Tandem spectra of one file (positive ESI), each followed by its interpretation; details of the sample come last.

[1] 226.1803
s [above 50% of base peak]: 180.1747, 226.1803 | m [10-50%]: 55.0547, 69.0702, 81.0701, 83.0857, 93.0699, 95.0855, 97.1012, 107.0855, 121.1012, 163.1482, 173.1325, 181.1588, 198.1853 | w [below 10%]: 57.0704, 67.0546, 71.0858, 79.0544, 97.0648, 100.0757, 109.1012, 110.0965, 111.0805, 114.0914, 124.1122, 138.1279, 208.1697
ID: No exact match. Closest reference: FA 13:1;O2 ([M+H-H2O]+ 227.1642), shifted by -0.9840 (+HN -O). (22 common, 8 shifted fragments) Ion formula C13H24NO2+. Likely change: O replaced by NH (such as acid to amide). The scaffold is a hypothesis. Retention 181 s.
Peak assignments: 226.1803: C13H24NO2+ (precursor); 181.1588: C12H21O+ (loss of CH3NO); 180.1747: C12H22N+ (loss of CH2O2); 163.1482: C12H19+ (loss of CH5NO2); 138.1279: C9H16N+ (loss of C4H8O2); 124.1122: C8H14N+; 121.1012: C9H13+; 114.0914: C6H12NO+; 111.0805: C7H11O+; 110.0965: C7H12N+; 109.1012: C8H13+; 107.0855: C8H11+; 100.0757: C5H10NO+; 97.1012: C7H13+; 97.0648: C6H9O+; 95.0855: C7H11+; 93.0699: C7H9+; 83.0857: C6H11+; 81.0701: C6H9+; 79.0544: C6H7+; 71.0858: C5H11+; 69.0702: C5H9+; 67.0546: C5H7+; 57.0704: C4H9+; 55.0547: C4H7+

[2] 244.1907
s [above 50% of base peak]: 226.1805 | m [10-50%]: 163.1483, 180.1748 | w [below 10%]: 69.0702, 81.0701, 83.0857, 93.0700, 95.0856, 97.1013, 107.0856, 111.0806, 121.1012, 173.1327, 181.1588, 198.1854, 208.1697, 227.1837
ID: C13H26NO3+; most likely C13H25NO3 as [M+H]+. No structure assigned. Class: Fatty Acyls. (p = 0.99). Retention 182 s.
Peak assignments: 226.1805: C13H24NO2+ (loss of H2O); 208.1697: C13H22NO+ (loss of 2 H2O); 198.1854: C12H24NO+ (loss of CH2O2); 181.1588: C12H21O+ (loss of CH5NO2); 180.1748: C12H22N+ (loss of CH2O2 + H2O); 173.1327: C13H17+ (loss of H9NO3); 163.1483: C12H19+ (loss of CH7NO3); 121.1012: C9H13+; 107.0856: C8H11+; 97.1013: C7H13+; 95.0856: C7H11+; 83.0857: C6H11+; 81.0701: C6H9+
Possible structures for C13H25NO3 [M+H]+ (probability): 13-amino-13-oxotridecanoic acid, NC(=O)CCCCCCCCCCCC(=O)O (in silico), p=21%; something else, p=79%

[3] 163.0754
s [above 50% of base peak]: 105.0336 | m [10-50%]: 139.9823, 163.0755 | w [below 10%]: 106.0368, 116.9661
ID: The ion is C10H11O2+. Possibly formed in the source. (p = 1.00). Retention 183 s.
Peak assignments: 163.0755: C10H11O2+ (precursor); 105.0336: C7H5O+ (loss of C3H6O)

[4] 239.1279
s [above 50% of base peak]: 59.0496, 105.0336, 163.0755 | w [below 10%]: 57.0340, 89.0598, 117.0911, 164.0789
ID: C13H19O4+; most likely C13H18O4 as [M+H]+. No structure assigned. (p = 0.98). Retention 185 s.
Peak assignments: 163.0755: C10H11O2+ (loss of C3H8O2); 105.0336: C7H5O+; 89.0598: C4H9O2+; 59.0496: C3H7O+; 57.0340: C3H5O+
Possible structures for C13H18O4 [M+H]+ (probability): 2-[2-(2-methoxyethoxy)ethoxy]-1-phenylethanone, COCCOCCOCC(=O)c1ccccc1, p=14%; 1-(2-hydroxypropoxy)propan-2-yl benzoate, CC(O)COCC(C)OC(=O)c1ccccc1, p=9%; something else, p=77%

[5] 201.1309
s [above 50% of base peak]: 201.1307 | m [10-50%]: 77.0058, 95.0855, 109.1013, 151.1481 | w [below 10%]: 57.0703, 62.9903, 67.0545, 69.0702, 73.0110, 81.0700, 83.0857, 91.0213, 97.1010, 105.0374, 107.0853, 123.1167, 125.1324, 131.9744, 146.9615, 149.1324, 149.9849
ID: The ion is C11H21OS+. (p = 0.99). Retention 186 s.
Peak assignments: 201.1307: C11H21OS+ (precursor); 151.1481: C11H19+ (loss of H2OS); 125.1324: C9H17+ (loss of C2H4OS); 123.1167: C9H15+ (loss of C2H6OS); 109.1013: C8H13+ (loss of C3H8OS); 97.1010: C7H13+; 95.0855: C7H11+; 91.0213: C3H7OS+; 83.0857: C6H11+; 81.0700: C6H9+; 77.0058: C2H5OS+; 69.0702: C5H9+; 67.0545: C5H7+; 62.9903: CH3OS+; 57.0703: C4H9+

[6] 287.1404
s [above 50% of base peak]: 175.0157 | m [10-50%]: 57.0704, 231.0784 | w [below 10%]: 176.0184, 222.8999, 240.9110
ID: C14H24O4P+; most likely C14H23O4P as [M+H]+. No structure assigned. (p = 0.99). Retention 189 s.
Peak assignments: 231.0784: C10H16O4P+ (loss of C4H8); 175.0157: C6H8O4P+; 57.0704: C4H9+
Possible structures for C14H23O4P [M+H]+ (probability): (2,4-ditert-butylphenyl) dihydrogen phosphate, CC(C)(C)c1ccc(OP(=O)(O)O)c(C(C)(C)C)c1, p=30%; (3,5-ditert-butylphenyl) dihydrogen phosphate, CC(C)(C)c1cc(OP(=O)(O)O)cc(C(C)(C)C)c1, p=20%; something else, p=50%

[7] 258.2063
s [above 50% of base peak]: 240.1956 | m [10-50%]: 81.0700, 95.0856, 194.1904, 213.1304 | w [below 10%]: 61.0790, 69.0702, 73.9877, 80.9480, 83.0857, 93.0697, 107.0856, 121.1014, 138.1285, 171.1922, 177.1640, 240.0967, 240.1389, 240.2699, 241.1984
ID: C14H28NO3+; most likely C14H27NO3 as [M+H]+. No structure assigned. (p = 0.92). Retention 196 s.
Peak assignments: 240.1956: C14H26NO2+ (loss of H2O); 194.1904: C13H24N+ (loss of CH2O2 + H2O); 177.1640: C13H21+ (loss of CH7NO3); 138.1285: C9H16N+; 121.1014: C9H13+; 107.0856: C8H11+; 95.0856: C7H11+; 93.0697: C7H9+; 83.0857: C6H11+; 81.0700: C6H9+; 73.9877: CNO3+; 69.0702: C5H9+
Possible structures for C14H27NO3 [M+H]+ (probability): 14-amino-14-oxotetradecanoic acid, NC(=O)CCCCCCCCCCCCC(=O)O (in silico), p=16%; something else, p=84%

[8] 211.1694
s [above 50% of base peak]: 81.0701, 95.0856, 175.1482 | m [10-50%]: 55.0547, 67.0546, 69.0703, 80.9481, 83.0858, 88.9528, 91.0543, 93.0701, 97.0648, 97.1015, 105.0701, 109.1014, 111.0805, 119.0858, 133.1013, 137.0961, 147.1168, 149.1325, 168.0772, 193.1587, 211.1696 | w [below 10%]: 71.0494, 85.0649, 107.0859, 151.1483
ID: The ion is C13H23O2+. (p = 1.00). Retention 197 s.
Peak assignments: 211.1696: C13H23O2+ (precursor); 193.1587: C13H21O+ (loss of H2O); 175.1482: C13H19+ (loss of 2 H2O); 151.1483: C11H19+ (loss of C2H4O2); 149.1325: C11H17+ (loss of C2H6O2); 147.1168: C11H15+ (loss of C2H8O2); 137.0961: C9H13O+ (loss of C4H10O); 133.1013: C10H13+ (loss of C3H10O2); 111.0805: C7H11O+; 109.1014: C8H13+; 107.0859: C8H11+; 105.0701: C8H9+; 97.1015: C7H13+; 97.0648: C6H9O+; 95.0856: C7H11+; 93.0701: C7H9+; 91.0543: C7H7+; 85.0649: C5H9O+; 83.0858: C6H11+; 81.0701: C6H9+; 71.0494: C4H7O+; 69.0703: C5H9+; 67.0546: C5H7+; 55.0547: C4H7+

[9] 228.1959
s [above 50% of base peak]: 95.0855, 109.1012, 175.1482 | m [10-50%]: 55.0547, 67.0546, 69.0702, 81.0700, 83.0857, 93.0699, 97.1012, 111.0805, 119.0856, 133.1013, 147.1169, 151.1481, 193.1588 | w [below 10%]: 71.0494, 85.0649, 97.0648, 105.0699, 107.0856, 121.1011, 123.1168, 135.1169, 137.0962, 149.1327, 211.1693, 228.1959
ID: The ion is C13H26NO2+. (p = 1.00). Retention 201 s.
Peak assignments: 228.1959: C13H26NO2+ (precursor); 211.1693: C13H23O2+ (loss of NH3); 193.1588: C13H21O+ (loss of H2O + NH3); 175.1482: C13H19+ (loss of 2 H2O + NH3); 151.1481: C11H19+ (loss of C2H7NO2); 149.1327: C11H17+ (loss of C2H9NO2); 147.1169: C11H15+ (loss of C2H11NO2); 135.1169: C10H15+ (loss of C3H11NO2); 133.1013: C10H13+ (loss of C3H13NO2); 123.1168: C9H15+; 121.1011: C9H13+; 119.0856: C9H11+; 111.0805: C7H11O+; 109.1012: C8H13+; 107.0856: C8H11+; 105.0699: C8H9+; 97.1012: C7H13+; 97.0648: C6H9O+; 95.0855: C7H11+; 93.0699: C7H9+; 85.0649: C5H9O+; 83.0857: C6H11+; 81.0700: C6H9+; 71.0494: C4H7O+; 69.0702: C5H9+; 67.0546: C5H7+; 55.0547: C4H7+

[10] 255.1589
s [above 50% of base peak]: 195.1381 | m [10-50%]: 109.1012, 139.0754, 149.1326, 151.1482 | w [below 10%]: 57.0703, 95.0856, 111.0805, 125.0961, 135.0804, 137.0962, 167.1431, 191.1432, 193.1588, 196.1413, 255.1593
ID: C14H23O4+; most likely C14H22O4 as [M+H]+. No structure assigned. (p = 0.91). Retention 202 s.
Peak assignments: 255.1593: C14H23O4+ (precursor); 195.1381: C12H19O2+ (loss of C2H4O2); 191.1432: C13H19O+ (loss of CH2O2 + H2O); 167.1431: C11H19O+ (loss of C3H4O3); 151.1482: C11H19+; 149.1326: C11H17+; 139.0754: C8H11O2+; 137.0962: C9H13O+; 135.0804: C9H11O+; 125.0961: C8H13O+; 109.1012: C8H13+; 95.0856: C7H11+; 57.0703: C4H9+

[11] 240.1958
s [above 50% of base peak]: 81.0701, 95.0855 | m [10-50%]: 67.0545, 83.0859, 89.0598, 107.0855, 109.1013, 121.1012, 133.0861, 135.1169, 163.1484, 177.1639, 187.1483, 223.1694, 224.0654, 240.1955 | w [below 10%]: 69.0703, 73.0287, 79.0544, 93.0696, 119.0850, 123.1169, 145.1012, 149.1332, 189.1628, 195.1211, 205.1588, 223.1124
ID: The ion is C14H26NO2+. (p = 0.93). Retention 205 s.
Peak assignments: 240.1955: C14H26NO2+ (precursor); 223.1694: C14H23O2+ (loss of NH3); 205.1588: C14H21O+ (loss of H2O + NH3); 187.1483: C14H19+ (loss of 2 H2O + NH3); 177.1639: C13H21+ (loss of CH5NO2); 163.1484: C12H19+ (loss of C2H7NO2); 149.1332: C11H17+ (loss of C3H9NO2); 145.1012: C11H13+ (loss of C3H13NO2); 135.1169: C10H15+; 123.1169: C9H15+; 121.1012: C9H13+; 119.0850: C9H11+; 109.1013: C8H13+; 107.0855: C8H11+; 95.0855: C7H11+; 93.0696: C7H9+; 83.0859: C6H11+; 81.0701: C6H9+; 79.0544: C6H7+; 73.0287: C3H5O2+; 69.0703: C5H9+; 67.0545: C5H7+

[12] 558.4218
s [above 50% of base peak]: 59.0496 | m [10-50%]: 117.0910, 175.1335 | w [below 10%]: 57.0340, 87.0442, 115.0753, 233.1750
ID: C27H56O10, seen as [M+NH4]+; assigned to PPG (9), CC(O)COC(C)COC(C)COC(C)COC(C)COC(C)COC(C)COC(C)COC(C)CO. Class: Organooxygen compounds. (p = 0.97). Retention 208 s.
Peak assignments: 233.1750: C12H25O4+; 175.1335: C9H19O3+; 117.0910: C6H13O2+; 115.0753: C6H11O2+; 87.0442: C4H7O2+; 59.0496: C3H7O+; 57.0340: C3H5O+
Possible structures for C27H56O10 [M+NH4]+ (probability): PPG (9), CC(O)COC(C)COC(C)COC(C)COC(C)COC(C)COC(C)COC(C)COC(C)CO, p=97%; something else, p=3%

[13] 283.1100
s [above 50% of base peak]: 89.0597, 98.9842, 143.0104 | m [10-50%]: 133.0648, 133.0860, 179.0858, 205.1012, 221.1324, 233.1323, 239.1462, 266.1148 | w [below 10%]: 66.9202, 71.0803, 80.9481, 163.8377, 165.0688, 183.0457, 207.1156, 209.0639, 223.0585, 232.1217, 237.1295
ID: Unknown. Retention 211 s.

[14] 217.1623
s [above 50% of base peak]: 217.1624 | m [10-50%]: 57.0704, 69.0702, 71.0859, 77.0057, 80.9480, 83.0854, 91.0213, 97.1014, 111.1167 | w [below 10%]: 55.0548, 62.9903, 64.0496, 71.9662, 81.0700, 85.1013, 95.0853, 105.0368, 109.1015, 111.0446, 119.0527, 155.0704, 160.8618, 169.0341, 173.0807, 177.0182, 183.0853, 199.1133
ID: C12H25OS+; most likely C12H24OS as [M+H]+. No structure assigned. (p = 0.90). Retention 214 s.
Peak assignments: 217.1624: C12H25OS+ (precursor); 119.0527: C5H11OS+ (loss of C7H14); 111.1167: C8H15+; 109.1015: C8H13+; 105.0368: C4H9OS+; 97.1014: C7H13+; 95.0853: C7H11+; 91.0213: C3H7OS+; 85.1013: C6H13+; 83.0854: C6H11+; 81.0700: C6H9+; 77.0057: C2H5OS+; 71.0859: C5H11+; 69.0702: C5H9+; 62.9903: CH3OS+; 57.0704: C4H9+; 55.0548: C4H7+
Possible structures for C12H24OS [M+H]+ (probability): CCCCCCCCCCCC=S=O (in silico), p=10%; something else, p=90%

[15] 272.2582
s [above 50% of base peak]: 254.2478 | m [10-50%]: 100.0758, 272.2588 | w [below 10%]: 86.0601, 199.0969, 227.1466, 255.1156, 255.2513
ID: C16H34NO2+; most likely C16H33NO2 as [M+H]+. No structure assigned. (p = 0.81). Retention 217 s.
Peak assignments: 272.2588: C16H34NO2+ (precursor); 254.2478: C16H32NO+ (loss of H2O); 100.0758: C5H10NO+; 86.0601: C4H8NO+
Possible structures for C16H33NO2 [M+H]+ (probability): CCCCCCCCCCCCN1CCOC(O)C1 (in silico), p=11%; something else, p=89%

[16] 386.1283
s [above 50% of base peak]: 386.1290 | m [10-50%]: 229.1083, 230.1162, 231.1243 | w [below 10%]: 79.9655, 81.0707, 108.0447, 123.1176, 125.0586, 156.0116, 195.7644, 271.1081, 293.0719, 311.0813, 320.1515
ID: C18H20N5O3S+; most likely C18H19N5O3S as [M+H]+. No structure assigned. Class: Benzene and substituted derivatives. (p = 0.99). Retention 217 s.
Peak assignments: 386.1290: C18H20N5O3S+ (precursor); 320.1515: C18H18N5O+ (loss of H2O2S); 293.0719: C12H13N4O3S+ (loss of C6H7N); 231.1243: C12H15N4O+; 230.1162: C12H14N4O+•; 229.1083: C12H13N4O+; 156.0116: C6H6NO2S+; 123.1176: C9H15+; 108.0447: C6H6NO+
Possible structures for C18H19N5O3S [M+H]+ (probability): Nc1ccc(S(=O)(=O)Nc2nc3ccccc3nc2N2CCOCC2)cc1, p=11%; something else, p=89%

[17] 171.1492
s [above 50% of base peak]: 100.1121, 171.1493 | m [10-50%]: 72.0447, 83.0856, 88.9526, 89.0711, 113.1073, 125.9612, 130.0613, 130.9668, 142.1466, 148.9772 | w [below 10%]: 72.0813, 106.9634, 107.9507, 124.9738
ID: C9H19N2O+; most likely C9H18N2O as [M+H]+. No structure assigned. (p = 0.90). Retention 220 s.
Peak assignments: 171.1493: C9H19N2O+ (precursor); 113.1073: C6H13N2+ (loss of C3H6O); 100.1121: C6H14N+ (loss of C3H5NO); 89.0711: C3H9N2O+ (loss of C6H10); 83.0856: C6H11+ (loss of C3H8N2O); 72.0813: C4H10N+ (loss of C5H9NO); 72.0447: C3H6NO+ (loss of C6H13N)
Possible structures for C9H18N2O [M+H]+ (probability): 3-Cyclohexyl-1,1-dimethylurea, CN(C)C(=O)NC1CCCCC1, p=33%; 1-Cyclohexyl-3-ethylurea, CCNC(=O)NC1CCCCC1, p=4%; something else, p=63%

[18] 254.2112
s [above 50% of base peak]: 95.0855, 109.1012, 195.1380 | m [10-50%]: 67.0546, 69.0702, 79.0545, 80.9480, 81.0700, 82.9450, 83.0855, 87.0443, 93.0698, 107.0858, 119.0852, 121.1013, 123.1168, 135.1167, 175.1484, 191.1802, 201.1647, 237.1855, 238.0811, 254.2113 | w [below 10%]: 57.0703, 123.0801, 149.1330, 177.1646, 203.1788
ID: The ion is C15H28NO2+. (p = 1.00). Retention 221 s.
Peak assignments: 254.2113: C15H28NO2+ (precursor); 237.1855: C15H25O2+ (loss of NH3); 201.1647: C15H21+ (loss of 2 H2O + NH3); 195.1380: C12H19O2+ (loss of C3H9N); 191.1802: C14H23+ (loss of CH5NO2); 177.1646: C13H21+ (loss of C2H7NO2); 175.1484: C13H19+ (loss of C2H9NO2); 149.1330: C11H17+; 135.1167: C10H15+; 123.1168: C9H15+; 123.0801: C8H11O+; 121.1013: C9H13+; 119.0852: C9H11+; 109.1012: C8H13+; 107.0858: C8H11+; 95.0855: C7H11+; 93.0698: C7H9+; 87.0443: C4H7O2+; 83.0855: C6H11+; 81.0700: C6H9+; 79.0545: C6H7+; 69.0702: C5H9+; 67.0546: C5H7+; 57.0703: C4H9+

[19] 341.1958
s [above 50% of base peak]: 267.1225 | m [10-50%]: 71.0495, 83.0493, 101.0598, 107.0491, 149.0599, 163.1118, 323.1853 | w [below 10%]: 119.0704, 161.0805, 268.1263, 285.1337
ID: The ion is C18H29O6+. (p = 1.00). Retention 221 s.
Peak assignments: 323.1853: C18H27O5+ (loss of H2O); 285.1337: C14H21O6+ (loss of C4H8); 267.1225: C14H19O5+ (loss of C4H10O); 163.1118: C11H15O+; 161.0805: C7H13O4+; 149.0599: C9H9O2+; 119.0704: C5H11O3+; 107.0491: C7H7O+; 101.0598: C5H9O2+; 83.0493: C5H7O+; 71.0495: C4H7O+

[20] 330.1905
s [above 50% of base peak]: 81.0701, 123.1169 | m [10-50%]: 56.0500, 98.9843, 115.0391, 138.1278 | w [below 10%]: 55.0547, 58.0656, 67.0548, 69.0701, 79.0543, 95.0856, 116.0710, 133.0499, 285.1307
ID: C16H28NO6+; most likely C16H27NO6 as [M+H]+. No structure assigned. Class: Fatty Acyls. (p = 0.96). Retention 223 s.
Peak assignments: 138.1278: C9H16N+; 133.0499: C5H9O4+; 123.1169: C9H15+; 116.0710: C5H10NO2+; 115.0391: C5H7O3+; 95.0856: C7H11+; 81.0701: C6H9+; 79.0543: C6H7+; 69.0701: C5H9+; 67.0548: C5H7+; 58.0656: C3H8N+; 56.0500: C3H6N+

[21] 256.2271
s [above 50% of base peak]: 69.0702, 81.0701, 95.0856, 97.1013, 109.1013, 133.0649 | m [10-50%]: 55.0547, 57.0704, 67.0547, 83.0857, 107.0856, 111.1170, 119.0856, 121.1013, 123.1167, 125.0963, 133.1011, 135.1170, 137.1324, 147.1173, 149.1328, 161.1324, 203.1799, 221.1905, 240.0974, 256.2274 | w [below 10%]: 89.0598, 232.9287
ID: The ion is C15H30NO2+. (p = 1.00). Retention 230 s.
Peak assignments: 256.2274: C15H30NO2+ (precursor); 221.1905: C15H25O+ (loss of H2O + NH3); 203.1799: C15H23+ (loss of 2 H2O + NH3); 161.1324: C12H17+ (loss of C3H13NO2); 137.1324: C10H17+; 135.1170: C10H15+; 133.1011: C10H13+; 125.0963: C8H13O+; 123.1167: C9H15+; 121.1013: C9H13+; 119.0856: C9H11+; 111.1170: C8H15+; 109.1013: C8H13+; 107.0856: C8H11+; 97.1013: C7H13+; 95.0856: C7H11+; 83.0857: C6H11+; 81.0701: C6H9+; 69.0702: C5H9+; 67.0547: C5H7+; 57.0704: C4H9+; 55.0547: C4H7+

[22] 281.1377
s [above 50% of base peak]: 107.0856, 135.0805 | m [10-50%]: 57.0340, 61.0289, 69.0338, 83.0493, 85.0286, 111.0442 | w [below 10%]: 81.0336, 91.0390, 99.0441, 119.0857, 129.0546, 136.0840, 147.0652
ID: The ion is C15H21O5+. (p = 1.00). Retention 231 s.
Peak assignments: 147.0652: C6H11O4+; 135.0805: C9H11O+; 129.0546: C6H9O3+; 119.0857: C9H11+; 111.0442: C6H7O2+; 107.0856: C8H11+; 91.0390: C3H7O3+; 85.0286: C4H5O2+; 83.0493: C5H7O+; 81.0336: C5H5O+; 69.0338: C4H5O+; 61.0289: C2H5O2+; 57.0340: C3H5O+
Possible structures for C15H22O6 [M+H-H2O]+ (probability): Cc1ccc(C2OC(CO)C(O)C(C(O)CO)O2)cc1C, p=27%; Cc1ccc(C2OCC(O)C(C(O)C(O)CO)O2)cc1C, p=9%; Cc1ccc(C2OCC(O)C(C(O)C(O)CO)O2)c(C)c1, p=7%; something else, p=57%

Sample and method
Source given for the study: environmental samples
Instrument: Q Exactive
Preparation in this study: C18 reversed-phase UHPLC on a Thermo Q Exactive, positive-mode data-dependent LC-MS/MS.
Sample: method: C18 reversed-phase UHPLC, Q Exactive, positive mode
Dataset: EMP 500 Metabolomics
Tags: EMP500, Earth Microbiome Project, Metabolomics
